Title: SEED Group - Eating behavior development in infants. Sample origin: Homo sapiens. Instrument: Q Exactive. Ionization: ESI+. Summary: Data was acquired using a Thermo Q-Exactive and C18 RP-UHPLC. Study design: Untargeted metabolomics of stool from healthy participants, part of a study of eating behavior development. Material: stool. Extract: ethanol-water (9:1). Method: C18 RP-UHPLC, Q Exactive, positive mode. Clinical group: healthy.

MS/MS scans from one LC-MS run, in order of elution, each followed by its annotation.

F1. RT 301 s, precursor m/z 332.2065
strong (>30%): 81.070 [C6H9+] 93.070 [C7H9+] 95.085 [C7H11+] 135.117 [C10H15+] 149.133 [C11H17+] 159.117 [C12H15+] 177.127 [C12H17O+] 195.138 [C12H19O2+] 255.159 [C14H23O4+]
medium (5-30%): 55.055 [C4H7+] 67.054 [C5H7+] 69.070 [C5H9+] 70.065 72.081 79.054 [C6H7+] 83.049 [C5H7O+] 83.086 [C6H11+] 84.081 85.065 [C5H9O+] 86.096 97.065 [C6H9O+] 105.070 [C8H9+] 107.085 [C8H11+] 109.101 [C8H13+] 113.096 [C7H13O+] 119.086 [C9H11+] 121.065 [C8H9O+] 121.101 [C9H13+] 133.101 135.080 [C9H11O+] 139.076 [C8H11O2+] 153.091 [C9H13O2+] 196.141 213.148 [C12H21O3+] 297.136 306.142
Call: Ion C16H30NO6+, likely [M+NH4]+ of C16H26O6; structure open.

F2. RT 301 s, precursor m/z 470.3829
strong (>30%): 381.315 [C27H41O+] 399.326 [C27H43O2+] 417.336 [C27H45O3+]
medium (5-30%): 67.054 [C5H7+] 81.070 [C6H9+] 93.070 [C7H9+] 95.085 [C7H11+] 105.070 [C8H9+] 107.085 [C8H11+] 109.101 [C8H13+] 119.085 [C9H11+] 121.101 [C9H13+] 133.101 135.117 [C10H15+] 145.101 [C11H13+] 147.117 [C11H15+] 149.132 [C11H17+] 159.117 [C12H15+] 161.132 [C12H17+] 171.117 [C13H15+] 173.132 [C13H17+] 199.148 [C15H19+] 201.164 [C15H21+] 213.164 [C16H21+] 215.179 [C16H23+] 227.180 [C17H23+] 253.195 [C19H25+] 255.210 [C19H27+] 363.304 382.319 400.328 401.130
weak (<5%): 69.069 [C5H9+] 91.054 [C7H7+] 131.085 [C10H11+] 281.226
Call: Ion C27H52NO5+, likely [M+NH4]+ of C27H48O5; structure open.
Chance of each structure for C27H48O5 [M+NH4]+: 5beta-Bufol, CC(CCCC(C)(O)CO)C1CCC2C3C(O)CC4CC(O)CCC4(C)C3CC(O)C12C 14%; 5b-Cholestane-3a,7a,12a,24,25-pentol, CC(CCC(O)C(C)(C)O)C1CCC2C3C(O)CC4CC(O)CCC4(C)C3CC(O)C12C 8%; 5b-Cholestane-3a,7a,12a,23R,25-pentol, CC(CC(O)CC(C)(C)O)C1CCC2C3C(O)CC4CC(O)CCC4(C)C3CC(O)C12C 5%; 5beta-cholestane-3alpha,7alpha,12alpha,24,26-pentol, CC(CO)C(O)CCC(C)C1CCC2C3C(O)CC4CC(O)CCC4(C)C3CC(O)C12C 4%; not listed 69%

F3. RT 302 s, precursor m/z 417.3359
strong (>30%): 81.070 [C6H9+] 95.085 [C7H11+] 107.085 [C8H11+] 109.101 [C8H13+] 145.101 [C11H13+] 159.117 [C12H15+] 161.132 [C12H17+] 221.153 [C14H21O2+] 381.315 [C27H41O+] 399.326 [C27H43O2+]
medium (5-30%): 67.055 [C5H7+] 69.070 [C5H9+] 93.070 [C7H9+] 105.070 [C8H9+] 119.085 [C9H11+] 121.101 [C9H13+] 133.101 135.117 [C10H15+] 147.117 [C11H15+] 149.133 [C11H17+] 171.117 [C13H15+] 171.138 [C10H19O2+] 173.132 [C13H17+] 175.148 [C13H19+] 185.132 [C14H17+] 199.148 [C15H19+] 201.164 [C15H21+] 203.143 [C14H19O+] 213.164 [C16H21+] 227.179 [C17H23+] 241.195 [C18H25+] 253.195 255.211 [C19H27+] 363.305 [C27H39+] 382.319 389.131
Call: Ion formula C27H45O3+; adduct and structure open. Class: Steroids and steroid derivatives.

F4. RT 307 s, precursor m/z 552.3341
strong (>30%): 81.070 [C6H9+] 93.070 [C7H9+] 95.085 [C7H11+] 105.070 [C8H9+] 107.085 [C8H11+] 109.101 [C8H13+] 119.085 [C9H11+] 121.101 [C9H13+] 133.101 135.117 [C10H15+] 145.101 [C11H13+] 147.117 [C11H15+] 149.132 [C11H17+] 159.117 [C12H15+] 161.132 [C12H17+] 175.148 [C13H19+] 201.164 [C15H21+] 215.180 [C16H23+] 255.210 [C19H27+] 395.294 [C27H39O2+] 516.314 [C30H46NO4S+] 534.325 [C30H48NO5S+]
medium (5-30%): 67.054 [C5H7+] 91.054 [C7H7+] 131.085 [C10H11+] 171.117 [C13H15+] 173.132 [C13H17+] 185.132 [C14H17+] 187.148 [C14H19+] 189.164 [C14H21+] 199.148 [C15H19+] 203.179 [C15H23+] 213.164 [C16H21+] 241.195 [C18H25+] 498.304 [C30H44NO3S+] 552.335 [C30H50NO6S+ (precursor)]
Call: Ion formula C30H50NO6S+; adduct and structure open. Class: Steroids and steroid derivatives.

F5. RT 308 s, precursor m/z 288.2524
strong (>30%): 87.044 [C4H7O2+] 228.232 [C14H30NO+] 288.253 [C16H34NO3+ (precursor)]
medium (5-30%): 88.076 [C4H10NO+] 102.091 [C5H12NO+] 202.216 [C12H28NO+]
weak (<5%): 57.070 70.065 [C4H8N+] 74.060 88.047 95.086 229.235 242.248 [C15H32NO+] 246.243
Call: Ion C16H34NO3+, likely [M+H]+ of C16H33NO3; structure open.
Chance of each structure for C16H33NO3 [M+H]+: CCCCCCCCCCN(CCO)CCOC(C)=O (in silico) 20%; not listed 80%

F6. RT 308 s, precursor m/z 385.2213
strong (>30%): 105.070 [C8H9+] 145.101 [C11H13+] 147.117 [C11H15+] 187.148 [C14H19+]
medium (5-30%): 79.054 [C6H7+] 81.070 [C6H9+] 85.065 [C5H9O+] 91.054 [C7H7+] 93.070 [C7H9+] 95.086 [C7H11+] 107.086 [C8H11+] 117.070 [C9H9+] 119.085 [C9H11+] 121.101 [C9H13+] 131.086 [C10H11+] 133.101 135.117 [C10H15+] 159.117 [C12H15+] 161.132 [C12H17+] 163.148 [C12H19+] 205.159 [C14H21O+] 265.179 [C16H25O3+] 343.131 344.135
weak (<5%): 67.055 [C5H7+] 69.070 71.049 86.096 95.049 [C6H7O+] 97.065 [C6H9O+] 109.065 109.101 123.080 146.105 148.120 149.096 [C10H13O+]
Call: Ion C20H33O7+, likely [M+H]+ of C20H32O7; structure open.

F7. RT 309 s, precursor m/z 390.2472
strong (>30%): 81.070 [C6H9+] 95.085 [C7H11+] 105.070 [C8H9+] 119.085 [C9H11+] 133.101 135.117 [C10H15+] 151.112 [C10H15O+] 175.148 [C13H19+] 253.179 [C15H25O3+]
medium (5-30%): 55.055 [C4H7+] 67.055 [C5H7+] 79.054 [C6H7+] 83.049 [C5H7O+] 85.065 [C5H9O+] 91.054 [C7H7+] 93.070 [C7H9+] 97.065 [C6H9O+] 107.085 [C8H11+] 109.065 [C7H9O+] 109.101 [C8H13+] 111.080 [C7H11O+] 121.101 [C9H13+] 123.117 [C9H15+] 126.022 145.101 [C11H13+] 147.117 [C11H15+] 149.023 [C8H5O3+] 149.096 [C10H13O+] 149.132 [C11H17+] 159.117 [C12H15+] 176.151 193.159 [C13H21O+] 211.132 [C12H19O3+] 313.201 [C17H29O5+] 335.235 353.247
Call: Ion C19H36NO7+, likely [M+NH4]+ of C19H32O7; structure open.

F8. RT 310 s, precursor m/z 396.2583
strong (>30%): 171.138 [C10H19O2+]
medium (5-30%): 81.070 [C6H9+] 93.070 [C7H9+] 95.085 [C7H11+] 107.086 [C8H11+] 109.101 [C8H13+] 121.101 [C9H13+] 135.117 [C10H15+] 277.177 335.183 336.185 337.197 391.147
weak (<5%): 57.070 67.055 [C5H7+] 69.070 70.065 71.049 79.054 84.081 85.065 [C5H9O+] 86.096 103.039 105.070 119.086 123.117 133.101 149.096 172.141 175.148 275.161 335.220 337.160 341.120 355.132 373.138
Call: Ion C18H38NO8+, likely [M+NH4]+ of C18H34O8; structure open.
Chance of each structure for C18H34O8 [M+NH4]+: CCCCCCCC(=O)OCCOCCOCCOCCOCC(=O)O 50%; CCCCC(CC)C(=O)OCCOCCOCCOCCOCC(=O)O 3%; not listed 47%

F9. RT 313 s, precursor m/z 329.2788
strong (>30%): 84.081 [C5H10N+]
medium (5-30%): 130.086 [C6H12NO2+] 147.113 [C6H15N2O2+] 266.247 [C17H32NO+] 329.279 [C18H37N2O3+ (precursor)]
weak (<5%): 85.084 129.102 [C6H13N2O+] 130.050
Call: Lauroyl Lysine, C18H36N2O3, [M+H]+, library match (level 2). SMILES CCCCCCCCCCCC(=O)NCCCCC(N)C(=O)O The isomer Lys-C12:0 fits about as well. Compound class: Organic acids and derivatives > Carboxylic acids and derivatives.

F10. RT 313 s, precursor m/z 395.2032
strong (>30%): 275.161 [C15H24NaO3+] 335.182 [C17H28NaO5+] 395.204 [C19H32NaO7+ (precursor)]
medium (5-30%): 67.055 [C5H7+] 79.054 [C6H7+] 81.070 [C6H9+] 86.096 93.070 [C7H9+] 95.085 [C7H11+] 105.070 [C8H9+] 107.085 [C8H11+] 119.085 [C9H11+] 121.101 [C9H13+] 123.117 [C9H15+] 133.101 135.117 [C10H15+] 171.138 [C10H19O2+] 175.148 [C13H19+] 193.158 [C13H21O+] 227.200 [C14H27O2+] 335.147 [C16H24NaO6+] 335.218 336.186 391.147
weak (<5%): 57.070 69.070 70.065 83.049 83.086 84.081 109.101 [C8H13+] 147.117 [C11H15+] 149.133 215.141 229.143 276.164
Call: Ion C19H32NaO7+, likely [M+Na]+ of C19H32O7; structure open.

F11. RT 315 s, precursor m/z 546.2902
strong (>30%): 95.049 [C6H7O+] 145.101 [C11H13+] 171.117 [C13H15+] 229.159 [C16H21O+]
medium (5-30%): 67.054 [C5H7+] 71.049 [C4H7O+] 79.054 [C6H7+] 81.070 [C6H9+] 91.054 [C7H7+] 93.070 [C7H9+] 95.085 [C7H11+] 97.065 [C6H9O+] 105.070 [C8H9+] 107.085 [C8H11+] 117.070 [C9H9+] 119.085 [C9H11+] 121.065 [C8H9O+] 121.101 [C9H13+] 129.070 [C10H9+] 131.085 [C10H11+] 133.101 143.085 [C11H11+] 147.080 [C10H11O+] 149.096 [C10H13O+] 155.085 [C12H11+] 157.101 [C12H13+] 159.117 [C12H15+] 169.101 [C13H13+] 173.096 [C12H13O+] 183.117 [C14H15+] 185.132 [C14H17+] 187.148 [C14H19+] 211.148 [C16H19+] 230.162 289.179 [C18H25O3+] 349.201 [C20H29O5+]
Call: Ion C26H44NO11+, likely [M+NH4]+ of C26H40O11; structure open.

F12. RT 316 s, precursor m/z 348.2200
strong (>30%): 74.024 [C2H4NO2+] 166.053 [C5H12NO3S+] 284.221 [C16H30NO3+]
medium (5-30%): 56.050 [C3H6N+] 57.070 [C4H9+] 69.070 [C5H9+] 70.065 [C4H8N+] 75.026 [C3H7S+] 81.070 [C6H9+] 83.086 [C6H11+] 86.096 [C5H12N+] 87.044 [C4H7O2+] 93.070 [C7H9+] 95.086 [C7H11+] 97.101 [C7H13+] 102.055 [C4H8NO2+] 107.085 [C8H11+] 109.101 [C8H13+] 119.086 [C9H11+] 133.101 149.027 [C5H9O3S+] 169.159 [C11H21O+] 175.148 [C13H19+] 193.159 [C13H21O+] 211.169 [C13H23O2+] 238.217 [C15H28NO+] 285.225 348.220 [C17H34NO4S+ (precursor)]
weak (<5%): 67.054 [C5H7+] 84.081 [C5H10N+] 99.044 [C5H7O2+] 121.101 [C9H13+] 147.116 [C11H15+] 149.133 151.148 [C11H19+] 330.209
Call: Ion C17H34NO4S+, likely [M+H]+ of C17H33NO4S; structure open. Class: Carboxylic acids and derivatives.

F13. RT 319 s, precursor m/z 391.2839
strong (>30%): 337.252 [C24H33O+] 355.263 [C24H35O2+]
medium (5-30%): 81.070 [C6H9+] 93.070 [C7H9+] 95.085 [C7H11+] 99.044 [C5H7O2+] 105.070 [C8H9+] 107.085 [C8H11+] 109.101 [C8H13+] 119.085 [C9H11+] 121.101 [C9H13+] 131.085 [C10H11+] 133.101 135.117 [C10H15+] 143.085 [C11H11+] 145.101 [C11H13+] 147.117 [C11H15+] 149.023 [C8H5O3+] 151.112 [C10H15O+] 157.101 [C12H13+] 159.117 [C12H15+] 161.132 [C12H17+] 165.127 [C11H17O+] 173.132 [C13H17+] 175.148 [C13H19+] 185.132 [C14H17+] 193.159 [C13H21O+] 199.148 [C15H19+] 213.164 [C16H21+] 223.148 227.144 227.179 [C17H23+] 241.158 319.242 [C24H31+] 356.267 373.274 [C24H37O3+]
Call: Ion C24H39O4+, likely [M+H]+ of C24H38O4; structure open.
Chance of each structure for C24H38O4 [M+H]+: 3beta,6beta-Dihydroxychol-4-en-24-oic Acid, CC(CCC(=O)O)C1CCC2C3CC(O)C4=CC(O)CCC4(C)C3CCC12C 6%; 3beta,7beta-Dihydroxychol-5-en-24-oic Acid, CC(CCC(=O)O)C1CCC2C3C(O)C=C4CC(O)CCC4(C)C3CCC12C 6%; not listed 88%

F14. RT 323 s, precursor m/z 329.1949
strong (>30%): 79.054 [C6H7+] 81.070 [C6H9+] 93.070 [C7H9+] 107.085 [C8H11+] 121.101 [C9H13+] 149.133 [C11H17+]
medium (5-30%): 55.055 [C4H7+] 67.055 [C5H7+] 69.070 [C5H9+] 83.086 [C6H11+] 85.065 [C5H9O+] 91.054 [C7H7+] 95.085 [C7H11+] 109.101 [C8H13+] 135.117 [C10H15+] 150.136 311.203
weak (<5%): 57.070 71.049 87.026 89.060 94.073 97.101 [C7H13+] 105.070 [C8H9+] 108.089 111.080 119.085 123.117 133.101 147.117 155.089 167.143 209.154 [C13H21O2+] 227.111 277.215 293.192
Call: Ion C17H29O6+, likely [M+H]+ of C17H28O6; structure open.

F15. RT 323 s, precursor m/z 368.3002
strong (>30%): 71.086 [C5H11+] 89.060 [C4H9O2+] 133.086 255.076
medium (5-30%): 57.070 [C4H9+] 67.054 [C5H7+] 69.070 [C5H9+] 73.065 [C4H9O+] 81.070 [C6H9+] 86.096 93.070 [C7H9+] 95.085 [C7H11+] 107.085 [C8H11+] 109.101 [C8H13+] 119.085 [C9H11+] 121.101 [C9H13+] 135.117 [C10H15+] 147.117 [C11H15+] 161.132 [C12H17+] 177.112 [C8H17O4+] 197.081 201.185 [C12H25O2+] 227.082 239.149 [C10H23O6+] 322.154 351.274 [C18H39O6+]
weak (<5%): 55.055 [C4H7+] 79.054 [C6H7+] 84.081 87.044 [C4H7O2+] 91.054 105.070 [C8H9+] 113.133 123.116 149.133 [C11H17+] 151.096 [C6H15O4+]
Call: Ion C18H42NO6+, likely [M+NH4]+ of C18H38O6; structure open. Class: Organooxygen compounds.
Chance of each structure for C18H38O6 [M+NH4]+: 3,6,9,12,15-Pentaoxatricosan-1-ol, CCCCCCCCOCCOCCOCCOCCOCCO 29%; CCC(C)CCCCOCCOCCOCCOCCOCCO 11%; not listed 60%

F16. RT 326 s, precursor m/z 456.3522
strong (>30%): 71.086 [C5H11+] 89.060 [C4H9O2+] 133.086
medium (5-30%): 57.070 [C4H9+] 69.070 [C5H9+] 73.065 [C4H9O+] 81.070 [C6H9+] 87.044 [C4H7O2+] 95.086 [C7H11+] 165.091 [C10H13O2+] 177.112 [C8H17O4+] 201.185 [C12H25O2+] 327.200 [C14H31O8+] 439.330
weak (<5%): 67.055 83.086 84.081 86.096 93.070 107.070 107.085 109.101 113.132 [C8H17+] 117.091 [C6H13O2+] 119.085 121.101 123.117 135.117 149.096 157.159 [C10H21O+] 205.122 221.139 245.211 [C14H29O3+] 405.162 447.346
Call: Ion C22H50NO8+, likely [M+NH4]+ of C22H46O8; structure open. Class: Organooxygen compounds.
Chance of each structure for C22H46O8 [M+NH4]+: CCCCCCCCOCCOCCOCCOCCOCCOCCOCCO 37%; CCCCC(CC)COCCOCCOCCOCCOCCOCCOCCO 6%; not listed 57%

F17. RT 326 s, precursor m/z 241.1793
strong (>30%): 67.055 [C5H7+] 81.070 [C6H9+] 99.080 [C6H11O+] 107.085 [C8H11+] 123.117 [C9H15+] 163.148 [C12H19+]
medium (5-30%): 55.055 [C4H7+] 57.034 [C3H5O+] 57.070 [C4H9+] 69.070 [C5H9+] 71.049 [C4H7O+] 79.054 [C6H7+] 83.086 [C6H11+] 85.065 [C5H9O+] 93.070 [C7H9+] 95.085 [C7H11+] 97.065 [C6H9O+] 97.101 [C7H13+] 98.975 109.101 [C8H13+] 116.986 121.101 [C9H13+] 125.096 [C8H13O+] 134.996 135.117 [C10H15+] 181.159 [C12H21O+]
weak (<5%): 71.086 [C5H11+] 82.073 84.081 89.060 91.054 111.081 [C7H11O+] 137.132 164.151 177.007 241.180 [C14H25O3+ (precursor)]
Call: Ion formula C14H25O3+; adduct and structure open.

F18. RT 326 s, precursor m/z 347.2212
strong (>30%): 165.091 [C10H13O2+] 203.106 [C13H15O2+]
medium (5-30%): 69.070 [C5H9+] 81.070 [C6H9+] 93.070 [C7H9+] 95.085 [C7H11+] 107.085 [C8H11+] 121.101 [C9H13+] 135.117 [C10H15+] 149.096 [C10H13O+] 149.132 [C11H17+] 159.117 [C12H15+] 175.112 [C12H15O+] 177.091 [C11H13O2+] 177.127 [C12H17O+] 189.091 [C12H13O2+] 191.106 [C12H15O2+] 199.112 [C14H15O+] 205.122 [C13H17O2+] 217.122 [C14H17O2+] 231.138 [C15H19O2+] 311.200 [C21H27O2+] 329.211 [C21H29O3+] 347.221 [C21H31O4+ (precursor)]
weak (<5%): 55.055 67.054 83.086 97.101 109.101 119.085 137.096 147.117 [C11H15+] 163.112 166.094 189.127 [C13H17O+] 319.191 [C19H27O4+]
Call: Ion C21H31O4+, likely [M+H]+ of C21H30O4; structure open.
Chance of each structure for C21H30O4 [M+H]+: Cc1c(C)c2c(c(C)c1O)C=CC(C)(CCCC(C)CCC(=O)O)O2 (in silico) 13%; not listed 87%
